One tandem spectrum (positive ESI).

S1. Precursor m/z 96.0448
strong (>30%): 51.0217 [C4H3+] 52.0294 67.0402 78.0313
medium (5-30%): 52.0166 [C3H2N+] 55.9317 68.0496 [C4H6N+] 76.0147 79.0387 80.0502 81.0460
Which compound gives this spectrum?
Ion C5H6NO+, likely [M+H]+ of C5H5NO; structure open. Estimated probability 0.93. RT 21 s.
Chance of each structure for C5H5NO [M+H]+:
Pyridine-N-oxide, [O-][n+]1ccccc1: 14%
N-cyclopenta-2,4-dien-1-ylidenehydroxylamine, ON=C1C=CC=C1: 12%
2-Pyridone, O=c1cccc[nH]1: 4%
4-Pyridinol, O=c1cc[nH]cc1: 3%
other: 67%

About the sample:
Species: Antarctic bacteria
Mass spectrometer: Agilent QTOF
Preparation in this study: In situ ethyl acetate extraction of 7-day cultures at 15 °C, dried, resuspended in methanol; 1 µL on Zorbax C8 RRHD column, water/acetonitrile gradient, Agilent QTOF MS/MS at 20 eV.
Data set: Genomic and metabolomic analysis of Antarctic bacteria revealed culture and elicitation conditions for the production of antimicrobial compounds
